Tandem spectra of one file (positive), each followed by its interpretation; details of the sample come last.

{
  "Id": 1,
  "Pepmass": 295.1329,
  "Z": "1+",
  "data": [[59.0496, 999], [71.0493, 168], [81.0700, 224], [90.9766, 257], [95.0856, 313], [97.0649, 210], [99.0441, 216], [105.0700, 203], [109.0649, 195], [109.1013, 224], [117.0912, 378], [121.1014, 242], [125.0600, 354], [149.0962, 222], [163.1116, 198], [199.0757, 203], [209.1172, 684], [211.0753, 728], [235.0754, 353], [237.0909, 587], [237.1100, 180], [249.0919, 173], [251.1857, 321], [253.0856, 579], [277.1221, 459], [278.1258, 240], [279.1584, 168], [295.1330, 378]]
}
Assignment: Ion formula probably C19H19O3+. Possibly formed in the source. (p = 0.90). Observed at 2.7 min.
Peak assignments: 59.0496 C3H7O+; 71.0493 C4H7O+; 81.0700 C6H9+; 95.0856 C7H11+; 97.0649 C6H9O+; 99.0441 C5H7O2+; 105.0700 C8H9+; 109.0649 C7H9O+; 109.1013 C8H13+; 121.1014 C9H13+; 125.0600 C7H9O2+; 149.0962 C10H13O+; 163.1116 C11H15O+; 199.0757 C13H11O2+ loss of C6H8O; 211.0753 C14H11O2+ loss of C5H8O; 235.0754 C16H11O2+ loss of C3H8O; 237.0909 C16H13O2+ loss of C3H6O; 249.0919 C17H13O2+ loss of C2H6O; 253.0856 C16H13O3+ loss of C3H6; 277.1221 C19H17O2+ loss of H2O; 295.1330 precursor

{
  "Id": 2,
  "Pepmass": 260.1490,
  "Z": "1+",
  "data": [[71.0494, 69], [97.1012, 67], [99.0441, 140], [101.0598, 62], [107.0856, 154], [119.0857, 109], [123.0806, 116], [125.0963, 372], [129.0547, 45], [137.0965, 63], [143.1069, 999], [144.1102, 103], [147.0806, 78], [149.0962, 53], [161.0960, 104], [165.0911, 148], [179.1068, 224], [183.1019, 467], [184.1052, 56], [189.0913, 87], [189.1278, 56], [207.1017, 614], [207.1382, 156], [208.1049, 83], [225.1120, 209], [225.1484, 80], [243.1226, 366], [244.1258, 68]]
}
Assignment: Ion formula C12H22NO5+; adduct and structure open. (p = 1.00). Observed at 2.7 min.
Peak assignments: 71.0494 C4H7O+; 97.1012 C7H13+; 99.0441 C5H7O2+; 101.0598 C5H9O2+; 107.0856 C8H11+; 119.0857 C9H11+; 123.0806 C8H11O+; 125.0963 C8H13O+; 129.0547 C6H9O3+; 137.0965 C9H13O+; 143.1069 C8H15O2+; 147.0806 C10H11O+; 149.0962 C10H13O+; 161.0960 C11H13O+ loss of CH9NO4; 165.0911 C10H13O2+ loss of C2H9NO3; 179.1068 C11H15O2+ loss of CH7NO3; 183.1019 C10H15O3+ loss of C2H7NO2; 189.0913 C12H13O2+ loss of H9NO3; 207.1017 C12H15O3+ loss of 2 H2O + NH3; 225.1120 C12H17O4+ loss of H2O + NH3; 243.1226 C12H19O5+ loss of NH3

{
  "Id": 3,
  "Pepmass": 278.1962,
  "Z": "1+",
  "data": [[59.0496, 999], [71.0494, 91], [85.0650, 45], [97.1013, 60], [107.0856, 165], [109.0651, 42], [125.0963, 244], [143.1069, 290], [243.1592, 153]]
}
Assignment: Likely formula C13H24O5 ([M+NH4]+, ion C13H28NO5+). (p = 0.98). Observed at 2.8 min.
Peak assignments: 59.0496 C3H7O+; 71.0494 C4H7O+; 85.0650 C5H9O+; 97.1013 C7H13+; 107.0856 C8H11+; 109.0651 C7H9O+; 125.0963 C8H13O+; 143.1069 C8H15O2+; 243.1592 C13H23O4+ loss of H2O + NH3

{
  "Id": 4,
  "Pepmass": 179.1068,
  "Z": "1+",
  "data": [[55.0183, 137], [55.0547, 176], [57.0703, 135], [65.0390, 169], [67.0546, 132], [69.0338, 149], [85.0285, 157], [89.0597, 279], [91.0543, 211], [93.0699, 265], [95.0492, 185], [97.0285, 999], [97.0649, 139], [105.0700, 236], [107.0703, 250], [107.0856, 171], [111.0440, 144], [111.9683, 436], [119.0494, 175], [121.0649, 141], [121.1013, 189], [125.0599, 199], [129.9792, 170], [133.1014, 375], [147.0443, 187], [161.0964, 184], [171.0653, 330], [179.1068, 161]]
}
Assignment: Ion formula C11H15O2+; adduct and structure open. (p = 0.99). Observed at 2.8 min.
Peak assignments: 55.0183 C3H3O+; 55.0547 C4H7+; 57.0703 C4H9+; 65.0390 C5H5+; 67.0546 C5H7+; 69.0338 C4H5O+; 85.0285 C4H5O2+ loss of C7H10; 91.0543 C7H7+ loss of C4H8O2; 93.0699 C7H9+ loss of C4H6O2; 95.0492 C6H7O+ loss of C5H8O; 97.0285 C5H5O2+ loss of C6H10; 97.0649 C6H9O+ loss of C5H6O; 105.0700 C8H9+ loss of C3H6O2; 107.0856 C8H11+ loss of C3H4O2; 111.0440 C6H7O2+ loss of C5H8; 119.0494 C8H7O+ loss of C3H8O; 121.0649 C8H9O+ loss of C3H6O; 121.1013 C9H13+ loss of C2H2O2; 125.0599 C7H9O2+ loss of C4H6; 133.1014 C10H13+ loss of CH2O2; 161.0964 C11H13O+ loss of H2O; 179.1068 precursor

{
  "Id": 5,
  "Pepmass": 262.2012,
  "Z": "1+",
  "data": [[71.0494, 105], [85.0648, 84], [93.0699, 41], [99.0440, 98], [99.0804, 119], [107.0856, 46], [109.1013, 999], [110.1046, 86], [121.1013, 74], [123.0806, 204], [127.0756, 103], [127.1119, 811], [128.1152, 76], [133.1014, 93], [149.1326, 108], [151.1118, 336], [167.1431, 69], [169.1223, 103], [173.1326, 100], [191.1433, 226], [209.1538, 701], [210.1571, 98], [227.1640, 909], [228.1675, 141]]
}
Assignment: Likely formula C13H24O4 ([M+NH4]+, ion C13H28NO4+). (p = 0.99). Observed at 2.8 min.
Peak assignments: 71.0494 C4H7O+; 85.0648 C5H9O+; 93.0699 C7H9+; 99.0440 C5H7O2+; 99.0804 C6H11O+; 107.0856 C8H11+; 109.1013 C8H13+; 121.1013 C9H13+; 123.0806 C8H11O+; 127.0756 C7H11O2+; 127.1119 C8H15O+; 133.1014 C10H13+; 149.1326 C11H17+; 151.1118 C10H15O+; 167.1431 C11H19O+ loss of C2H9NO3; 169.1223 C10H17O2+ loss of C3H11NO2; 173.1326 C13H17+ loss of H11NO4; 191.1433 C13H19O+ loss of H9NO3; 209.1538 C13H21O2+ loss of 2 H2O + NH3; 227.1640 C13H23O3+ loss of H2O + NH3
Chance of each structure for C13H24O4 [M+NH4]+: CC(=O)CCC(O)C1(C)CCC(C(C)(C)O)O1 11%; something else 89%

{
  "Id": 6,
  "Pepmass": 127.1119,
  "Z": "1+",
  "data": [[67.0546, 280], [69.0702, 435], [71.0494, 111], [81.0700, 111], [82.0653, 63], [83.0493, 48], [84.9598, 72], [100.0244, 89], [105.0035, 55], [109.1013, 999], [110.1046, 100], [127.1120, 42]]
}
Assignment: Ion formula C8H15O+; adduct and structure open. (p = 1.00). Observed at 2.8 min.
Peak assignments: 67.0546 C5H7+ loss of C3H8O; 69.0702 C5H9+ loss of C3H6O; 71.0494 C4H7O+ loss of C4H8; 81.0700 C6H9+ loss of C2H6O; 83.0493 C5H7O+ loss of C3H8; 109.1013 C8H13+ loss of H2O; 127.1120 precursor
Chance of each structure for C8H14O [M+H]+: sulcatone, CC(=O)CCC=C(C)C 17%; 5-Octen-2-one, CCC=CCCC(C)=O 5%; 5-Methyl-5-hepten-2-one, CC=C(C)CCC(C)=O 5%; something else 73%

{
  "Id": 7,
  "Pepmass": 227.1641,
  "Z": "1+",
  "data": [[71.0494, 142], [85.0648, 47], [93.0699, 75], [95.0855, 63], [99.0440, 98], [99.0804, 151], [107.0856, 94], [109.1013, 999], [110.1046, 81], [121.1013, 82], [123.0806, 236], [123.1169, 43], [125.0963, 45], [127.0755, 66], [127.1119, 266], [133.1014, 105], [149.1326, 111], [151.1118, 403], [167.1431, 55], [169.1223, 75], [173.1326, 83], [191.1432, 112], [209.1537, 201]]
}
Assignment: Ion formula C13H23O3+; adduct and structure open. (p = 1.00). Observed at 2.8 min.
Peak assignments: 71.0494 C4H7O+; 85.0648 C5H9O+; 93.0699 C7H9+; 95.0855 C7H11+; 99.0440 C5H7O2+; 99.0804 C6H11O+; 107.0856 C8H11+; 109.1013 C8H13+; 121.1013 C9H13+; 123.0806 C8H11O+; 123.1169 C9H15+; 125.0963 C8H13O+; 127.0755 C7H11O2+; 127.1119 C8H15O+; 133.1014 C10H13+ loss of C3H10O3; 149.1326 C11H17+ loss of C2H6O3; 151.1118 C10H15O+ loss of C3H8O2; 167.1431 C11H19O+ loss of C2H4O2; 169.1223 C10H17O2+ loss of C3H6O; 173.1326 C13H17+ loss of 3 H2O; 191.1432 C13H19O+ loss of 2 H2O; 209.1537 C13H21O2+ loss of H2O

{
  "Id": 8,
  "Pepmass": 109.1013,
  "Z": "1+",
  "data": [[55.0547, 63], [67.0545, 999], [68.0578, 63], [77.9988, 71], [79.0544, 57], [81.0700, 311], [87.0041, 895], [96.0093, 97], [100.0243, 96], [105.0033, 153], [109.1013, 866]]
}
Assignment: Ion formula C8H13+; adduct and structure open. Another ion of the same compound would help confirm this. (p = 0.98). Observed at 2.8 min.
Peak assignments: 55.0547 C4H7+ loss of C4H6; 67.0545 C5H7+ loss of C3H6; 79.0544 C6H7+ loss of C2H6; 81.0700 C6H9+ loss of C2H4; 109.1013 precursor

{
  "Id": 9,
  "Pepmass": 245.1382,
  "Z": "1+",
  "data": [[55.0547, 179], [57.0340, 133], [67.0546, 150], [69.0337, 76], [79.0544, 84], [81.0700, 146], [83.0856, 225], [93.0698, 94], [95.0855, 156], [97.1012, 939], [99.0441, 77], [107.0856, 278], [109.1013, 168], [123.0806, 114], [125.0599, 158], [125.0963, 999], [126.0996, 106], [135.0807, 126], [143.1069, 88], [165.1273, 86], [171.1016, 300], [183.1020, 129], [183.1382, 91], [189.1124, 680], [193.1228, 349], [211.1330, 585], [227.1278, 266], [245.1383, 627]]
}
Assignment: Ion formula C12H21O5+; adduct and structure open. (p = 1.00). Observed at 2.8 min.
Peak assignments: 55.0547 C4H7+; 57.0340 C3H5O+; 67.0546 C5H7+; 69.0337 C4H5O+; 79.0544 C6H7+; 81.0700 C6H9+; 83.0856 C6H11+; 93.0698 C7H9+; 95.0855 C7H11+; 97.1012 C7H13+; 99.0441 C5H7O2+; 107.0856 C8H11+; 109.1013 C8H13+; 123.0806 C8H11O+; 125.0599 C7H9O2+; 125.0963 C8H13O+; 135.0807 C9H11O+; 143.1069 C8H15O2+; 165.1273 C11H17O+ loss of CH4O4; 171.1016 C9H15O3+ loss of C3H6O2; 183.1020 C10H15O3+ loss of C2H6O2; 183.1382 C11H19O2+ loss of CH2O3; 189.1124 C9H17O4+ loss of C3H4O; 227.1278 C12H19O4+ loss of H2O; 245.1383 precursor

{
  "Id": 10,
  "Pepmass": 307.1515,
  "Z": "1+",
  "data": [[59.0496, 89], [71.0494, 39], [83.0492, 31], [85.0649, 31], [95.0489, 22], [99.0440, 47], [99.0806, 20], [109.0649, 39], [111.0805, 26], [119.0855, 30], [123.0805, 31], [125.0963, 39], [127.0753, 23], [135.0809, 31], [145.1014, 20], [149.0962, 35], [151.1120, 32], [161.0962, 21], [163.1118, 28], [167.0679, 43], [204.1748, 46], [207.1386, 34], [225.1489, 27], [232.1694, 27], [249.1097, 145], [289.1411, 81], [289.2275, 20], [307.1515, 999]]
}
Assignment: Likely formula C15H24O5 ([M+Na]+, ion C15H24NaO5+). (p = 1.00). Observed at 2.8 min.
Peak assignments: 59.0496 C3H7O+; 71.0494 C4H7O+; 83.0492 C5H7O+; 85.0649 C5H9O+; 95.0489 C6H7O+; 99.0440 C5H7O2+; 99.0806 C6H11O+; 109.0649 C7H9O+; 111.0805 C7H11O+; 119.0855 C9H11+; 123.0805 C8H11O+; 125.0963 C8H13O+; 127.0753 C7H11O2+; 135.0809 C9H11O+; 145.1014 C11H13+; 149.0962 C10H13O+; 151.1120 C10H15O+; 161.0962 C11H13O+; 163.1118 C11H15O+; 167.0679 C7H12NaO3+; 207.1386 C13H19O2+; 225.1489 C13H21O3+ loss of C2H3NaO2; 249.1097 C12H18NaO4+ loss of C3H6O; 289.1411 C15H22NaO4+ loss of H2O; 307.1515 precursor
Chance of each structure for C15H24O5 [M+Na]+: Dihydroartemisinin, CC1CCC2C(C)C(O)OC3OC4(C)CCC1C32OO4 16%; Merulin B, (rel)-, CC1(C)CCC(=O)C2(C)OOC3CC12CCC3(O)CO 4%; something else 80%

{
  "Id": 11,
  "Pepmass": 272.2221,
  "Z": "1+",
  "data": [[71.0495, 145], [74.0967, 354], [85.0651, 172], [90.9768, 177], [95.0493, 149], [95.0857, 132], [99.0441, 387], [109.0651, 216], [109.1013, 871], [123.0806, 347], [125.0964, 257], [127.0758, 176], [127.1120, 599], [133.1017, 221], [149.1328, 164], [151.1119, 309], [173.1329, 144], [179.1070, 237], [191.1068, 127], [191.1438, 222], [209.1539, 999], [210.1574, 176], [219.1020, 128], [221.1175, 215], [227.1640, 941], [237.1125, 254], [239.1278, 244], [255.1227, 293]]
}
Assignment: Ion formula C15H30NO3+; adduct and structure open. (p = 0.99). Observed at 2.8 min.
Peak assignments: 71.0495 C4H7O+; 85.0651 C5H9O+; 95.0493 C6H7O+; 95.0857 C7H11+; 99.0441 C5H7O2+; 109.0651 C7H9O+; 109.1013 C8H13+; 123.0806 C8H11O+; 125.0964 C8H13O+; 127.0758 C7H11O2+; 127.1120 C8H15O+; 133.1017 C10H13+; 149.1328 C11H17+; 173.1329 C13H17+ loss of C2H13NO3; 191.1438 C13H19O+ loss of C2H11NO2; 209.1539 C13H21O2+ loss of C2H9NO; 227.1640 C13H23O3+ loss of C2H7N

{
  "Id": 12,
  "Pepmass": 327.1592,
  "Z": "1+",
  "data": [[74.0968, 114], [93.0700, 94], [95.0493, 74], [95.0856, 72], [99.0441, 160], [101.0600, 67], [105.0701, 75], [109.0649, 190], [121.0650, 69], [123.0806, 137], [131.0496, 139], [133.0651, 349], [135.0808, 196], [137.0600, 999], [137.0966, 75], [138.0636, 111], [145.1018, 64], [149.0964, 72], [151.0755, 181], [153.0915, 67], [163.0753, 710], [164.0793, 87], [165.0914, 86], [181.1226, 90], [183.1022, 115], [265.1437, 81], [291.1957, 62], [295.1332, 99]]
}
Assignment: Ion formula C20H23O4+; adduct and structure open. (p = 1.00). Observed at 2.9 min.
Peak assignments: 93.0700 C7H9+; 95.0493 C6H7O+; 95.0856 C7H11+; 99.0441 C5H7O2+; 101.0600 C5H9O2+; 105.0701 C8H9+; 109.0649 C7H9O+; 121.0650 C8H9O+; 123.0806 C8H11O+; 131.0496 C9H7O+; 133.0651 C9H9O+; 135.0808 C9H11O+; 137.0600 C8H9O2+; 137.0966 C9H13O+; 145.1018 C11H13+; 149.0964 C10H13O+; 151.0755 C9H11O2+; 153.0915 C9H13O2+; 163.0753 C10H11O2+; 165.0914 C10H13O2+; 181.1226 C11H17O2+; 183.1022 C10H15O3+; 295.1332 C19H19O3+ loss of CH4O

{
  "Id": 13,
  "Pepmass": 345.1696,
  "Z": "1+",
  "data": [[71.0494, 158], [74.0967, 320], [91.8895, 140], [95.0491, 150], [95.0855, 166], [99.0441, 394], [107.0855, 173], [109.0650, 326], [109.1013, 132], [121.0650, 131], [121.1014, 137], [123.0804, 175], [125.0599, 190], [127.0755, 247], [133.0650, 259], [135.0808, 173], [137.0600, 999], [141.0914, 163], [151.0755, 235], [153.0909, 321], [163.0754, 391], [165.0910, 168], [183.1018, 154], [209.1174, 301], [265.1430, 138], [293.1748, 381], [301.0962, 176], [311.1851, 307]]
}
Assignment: Ion formula C20H25O5+; adduct and structure open. (p = 1.00). Observed at 2.9 min.
Peak assignments: 71.0494 C4H7O+; 95.0491 C6H7O+; 95.0855 C7H11+; 99.0441 C5H7O2+; 107.0855 C8H11+; 109.0650 C7H9O+; 109.1013 C8H13+; 121.0650 C8H9O+; 121.1014 C9H13+; 123.0804 C8H11O+; 125.0599 C7H9O2+; 127.0755 C7H11O2+; 133.0650 C9H9O+; 135.0808 C9H11O+; 137.0600 C8H9O2+; 141.0914 C8H13O2+; 151.0755 C9H11O2+; 153.0909 C9H13O2+; 163.0754 C10H11O2+; 165.0910 C10H13O2+; 183.1018 C10H15O3+; 209.1174 C12H17O3+; 265.1430 C15H21O4+ loss of C5H4O
Chance of each structure: Secoisolariciresinol, COc1cc(CC(CO)C(CO)Cc2ccc(O)c(OC)c2)ccc1O as [M+H-H2O]+ 16%; 3,4-Divanillyltetrahydrofuran, COc1cc(CC2COCC2Cc2ccc(O)c(OC)c2)ccc1O as [M+H]+ 5%; C=CCC1CC2(C(C)Cc3ccc(OC)c(O)c3)OCOC2=CC1=O as [M+H]+ 4%; something else 75%

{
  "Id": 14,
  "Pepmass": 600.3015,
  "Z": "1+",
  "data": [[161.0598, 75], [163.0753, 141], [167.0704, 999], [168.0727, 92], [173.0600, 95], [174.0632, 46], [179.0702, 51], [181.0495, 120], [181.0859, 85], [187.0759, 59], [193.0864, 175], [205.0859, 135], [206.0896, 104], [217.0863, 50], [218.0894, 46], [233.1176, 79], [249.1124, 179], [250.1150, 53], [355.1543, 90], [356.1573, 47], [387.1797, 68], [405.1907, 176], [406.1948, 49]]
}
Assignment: Likely formula C29H42O12 ([M+NH4]+, ion C29H46NO12+). (p = 0.94). Observed at 2.9 min.
Peak assignments: 161.0598 C10H9O2+; 163.0753 C10H11O2+; 167.0704 C9H11O3+; 173.0600 C11H9O2+; 179.0702 C10H11O3+; 181.0495 C9H9O4+; 181.0859 C10H13O3+; 187.0759 C12H11O2+; 193.0864 C11H13O3+; 205.0859 C12H13O3+; 217.0863 C13H13O3+; 233.1176 C14H17O3+; 249.1124 C14H17O4+; 405.1907 C22H29O7+

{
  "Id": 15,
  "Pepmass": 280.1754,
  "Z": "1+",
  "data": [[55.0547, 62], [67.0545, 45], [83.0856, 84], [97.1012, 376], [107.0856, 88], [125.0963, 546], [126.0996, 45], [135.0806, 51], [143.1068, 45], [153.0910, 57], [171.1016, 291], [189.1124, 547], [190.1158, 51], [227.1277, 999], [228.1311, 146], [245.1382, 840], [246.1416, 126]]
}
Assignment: Likely formula C12H22O6 ([M+NH4]+, ion C12H26NO6+). (p = 1.00). Observed at 2.9 min.
Peak assignments: 55.0547 C4H7+; 67.0545 C5H7+; 83.0856 C6H11+; 97.1012 C7H13+; 107.0856 C8H11+; 125.0963 C8H13O+; 135.0806 C9H11O+; 143.1068 C8H15O2+; 153.0910 C9H13O2+; 171.1016 C9H15O3+; 189.1124 C9H17O4+ loss of C3H9NO2; 227.1277 C12H19O4+ loss of 2 H2O + NH3; 245.1382 C12H21O5+ loss of H2O + NH3

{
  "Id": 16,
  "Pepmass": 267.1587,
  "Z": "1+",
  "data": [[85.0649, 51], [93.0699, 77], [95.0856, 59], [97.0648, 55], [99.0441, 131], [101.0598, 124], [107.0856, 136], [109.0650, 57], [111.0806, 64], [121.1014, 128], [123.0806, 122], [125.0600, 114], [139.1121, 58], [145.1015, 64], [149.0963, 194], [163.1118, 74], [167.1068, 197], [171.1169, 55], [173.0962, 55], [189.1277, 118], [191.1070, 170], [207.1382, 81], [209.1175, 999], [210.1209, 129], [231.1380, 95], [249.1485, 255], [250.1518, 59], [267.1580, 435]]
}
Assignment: Ion formula C15H23O4+; adduct and structure open. (p = 1.00). Observed at 2.9 min.
Peak assignments: 85.0649 C5H9O+; 93.0699 C7H9+; 95.0856 C7H11+; 97.0648 C6H9O+; 99.0441 C5H7O2+; 101.0598 C5H9O2+; 107.0856 C8H11+; 109.0650 C7H9O+; 111.0806 C7H11O+; 121.1014 C9H13+; 123.0806 C8H11O+; 125.0600 C7H9O2+; 139.1121 C9H15O+; 145.1015 C11H13+; 149.0963 C10H13O+; 163.1118 C11H15O+; 167.1068 C10H15O2+; 171.1169 C13H15+ loss of C2H8O4; 173.0962 C12H13O+ loss of C3H10O3; 189.1277 C13H17O+ loss of C2H6O3; 191.1070 C12H15O2+ loss of C3H8O2; 207.1382 C13H19O2+ loss of C2H4O2; 209.1175 C12H17O3+ loss of C3H6O; 231.1380 C15H19O2+ loss of 2 H2O; 249.1485 C15H21O3+ loss of H2O; 267.1580 precursor

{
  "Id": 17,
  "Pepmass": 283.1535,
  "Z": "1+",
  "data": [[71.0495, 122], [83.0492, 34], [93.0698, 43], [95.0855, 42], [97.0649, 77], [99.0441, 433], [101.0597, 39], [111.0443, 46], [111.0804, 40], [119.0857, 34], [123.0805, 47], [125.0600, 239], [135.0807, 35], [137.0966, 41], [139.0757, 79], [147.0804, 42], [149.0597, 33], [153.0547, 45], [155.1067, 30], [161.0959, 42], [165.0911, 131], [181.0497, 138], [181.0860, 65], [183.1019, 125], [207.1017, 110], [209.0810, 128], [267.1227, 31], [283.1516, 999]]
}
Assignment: Unknown. Observed at 3.0 min.

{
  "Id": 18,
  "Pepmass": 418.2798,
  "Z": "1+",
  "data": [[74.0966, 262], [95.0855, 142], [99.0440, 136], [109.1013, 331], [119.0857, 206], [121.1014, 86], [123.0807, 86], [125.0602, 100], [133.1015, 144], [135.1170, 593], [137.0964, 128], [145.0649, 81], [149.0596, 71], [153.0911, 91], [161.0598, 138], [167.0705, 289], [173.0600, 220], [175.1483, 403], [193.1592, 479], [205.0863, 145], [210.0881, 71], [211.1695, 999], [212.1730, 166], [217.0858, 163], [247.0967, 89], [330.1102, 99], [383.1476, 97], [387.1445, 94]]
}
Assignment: Ion formula C21H40NO7+; adduct and structure open. (p = 0.94). Observed at 3.0 min.
Peak assignments: 95.0855 C7H11+; 99.0440 C5H7O2+; 109.1013 C8H13+; 119.0857 C9H11+; 121.1014 C9H13+; 123.0807 C8H11O+; 125.0602 C7H9O2+; 133.1015 C10H13+; 135.1170 C10H15+; 137.0964 C9H13O+; 145.0649 C10H9O+; 149.0596 C9H9O2+; 153.0911 C9H13O2+; 161.0598 C10H9O2+; 167.0705 C9H11O3+; 173.0600 C11H9O2+; 175.1483 C13H19+; 193.1592 C13H21O+; 205.0863 C12H13O3+; 211.1695 C13H23O2+; 217.0858 C13H13O3+

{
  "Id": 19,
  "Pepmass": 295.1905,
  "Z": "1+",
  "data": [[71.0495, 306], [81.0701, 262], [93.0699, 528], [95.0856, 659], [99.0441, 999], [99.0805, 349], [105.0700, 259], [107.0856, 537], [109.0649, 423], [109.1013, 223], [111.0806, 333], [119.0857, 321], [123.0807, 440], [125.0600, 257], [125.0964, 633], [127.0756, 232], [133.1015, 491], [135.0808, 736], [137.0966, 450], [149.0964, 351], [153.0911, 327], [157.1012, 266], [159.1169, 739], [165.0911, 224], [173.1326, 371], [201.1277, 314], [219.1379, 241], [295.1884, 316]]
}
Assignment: Likely formula C17H26O4 ([M+H]+, ion C17H27O4+). (p = 0.82). Observed at 3.1 min.
Peak assignments: 71.0495 C4H7O+; 81.0701 C6H9+; 93.0699 C7H9+; 95.0856 C7H11+; 99.0441 C5H7O2+; 99.0805 C6H11O+; 105.0700 C8H9+; 107.0856 C8H11+; 109.0649 C7H9O+; 109.1013 C8H13+; 111.0806 C7H11O+; 119.0857 C9H11+; 123.0807 C8H11O+; 125.0600 C7H9O2+; 125.0964 C8H13O+; 127.0756 C7H11O2+; 133.1015 C10H13+; 135.0808 C9H11O+; 137.0966 C9H13O+; 149.0964 C10H13O+; 153.0911 C9H13O2+; 157.1012 C12H13+; 159.1169 C12H15+; 165.0911 C10H13O2+; 173.1326 C13H17+; 201.1277 C14H17O+ loss of C3H10O3; 219.1379 C14H19O2+ loss of C3H8O2; 295.1884 precursor

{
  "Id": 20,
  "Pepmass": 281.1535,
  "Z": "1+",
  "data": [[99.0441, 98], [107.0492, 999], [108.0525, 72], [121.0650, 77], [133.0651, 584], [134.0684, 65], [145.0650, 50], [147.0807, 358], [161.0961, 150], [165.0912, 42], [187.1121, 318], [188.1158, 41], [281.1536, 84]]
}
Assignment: Ion formula C19H21O2+; adduct and structure open. (p = 0.98). Observed at 3.1 min.
Peak assignments: 99.0441 C5H7O2+; 107.0492 C7H7O+; 121.0650 C8H9O+; 133.0651 C9H9O+; 145.0650 C10H9O+; 147.0807 C10H11O+; 161.0961 C11H13O+; 165.0912 C10H13O2+; 187.1121 C13H15O+ loss of C6H6O; 281.1536 precursor

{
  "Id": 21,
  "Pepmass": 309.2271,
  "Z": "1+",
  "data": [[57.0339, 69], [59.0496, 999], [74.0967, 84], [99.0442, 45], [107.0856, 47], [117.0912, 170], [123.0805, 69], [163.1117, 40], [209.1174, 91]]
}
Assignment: Likely formula C15H32O6 ([M+H]+, ion C15H33O6+). (p = 0.99). Observed at 3.1 min.
Peak assignments: 57.0339 C3H5O+; 59.0496 C3H7O+; 99.0442 C5H7O2+; 107.0856 C8H11+; 117.0912 C6H13O2+; 123.0805 C8H11O+; 163.1117 C11H15O+
Chance of each structure for C15H32O6 [M+H]+: PPG (5), CC(O)COC(C)COC(C)COC(C)COC(C)CO 30%; CC(O)COCC(C)OC(C)COCC(C)OC(C)CO 4%; CC(O)COC(C)COCC(C)OCC(C)OCC(C)O 3%; 2-[2,3-bis(1-hydroxypropan-2-yloxy)hexoxy]propan-1-ol, CCCC(OC(C)CO)C(COC(C)CO)OC(C)CO 3%; something else 60%

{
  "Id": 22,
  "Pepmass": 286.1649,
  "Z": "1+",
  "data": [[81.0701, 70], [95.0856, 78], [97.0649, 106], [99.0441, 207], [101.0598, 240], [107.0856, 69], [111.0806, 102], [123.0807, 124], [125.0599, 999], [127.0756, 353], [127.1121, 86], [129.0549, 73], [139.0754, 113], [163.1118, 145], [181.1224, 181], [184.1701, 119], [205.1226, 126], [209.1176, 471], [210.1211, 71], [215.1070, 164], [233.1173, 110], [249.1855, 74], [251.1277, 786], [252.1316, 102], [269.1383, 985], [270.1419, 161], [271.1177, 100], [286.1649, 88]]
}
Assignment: Ion formula C14H24NO5+; adduct and structure open. (p = 1.00). Observed at 3.1 min.
Peak assignments: 81.0701 C6H9+; 95.0856 C7H11+; 97.0649 C6H9O+; 99.0441 C5H7O2+; 101.0598 C5H9O2+; 107.0856 C8H11+; 111.0806 C7H11O+; 123.0807 C8H11O+; 125.0599 C7H9O2+; 127.0756 C7H11O2+; 127.1121 C8H15O+; 129.0549 C6H9O3+; 139.0754 C8H11O2+; 163.1118 C11H15O+; 181.1224 C11H17O2+; 184.1701 C11H22NO+; 205.1226 C13H17O2+ loss of CH7NO3; 209.1176 C12H17O3+ loss of C2H7NO2; 215.1070 C14H15O2+ loss of H9NO3; 233.1173 C14H17O3+ loss of 2 H2O + NH3; 251.1277 C14H19O4+ loss of H2O + NH3; 269.1383 C14H21O5+ loss of NH3; 286.1649 precursor

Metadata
Sample origin: Homo sapiens
Instrument: Q Exactive
Study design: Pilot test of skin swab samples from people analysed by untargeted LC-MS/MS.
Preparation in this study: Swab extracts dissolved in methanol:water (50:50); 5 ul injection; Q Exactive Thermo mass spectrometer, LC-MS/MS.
Sample: material: skin swab; method: Q Exactive, LC-MS/MS; extract: methanol:water (50:50)
Project: CMI Loreal pilot swab samples test
Accession: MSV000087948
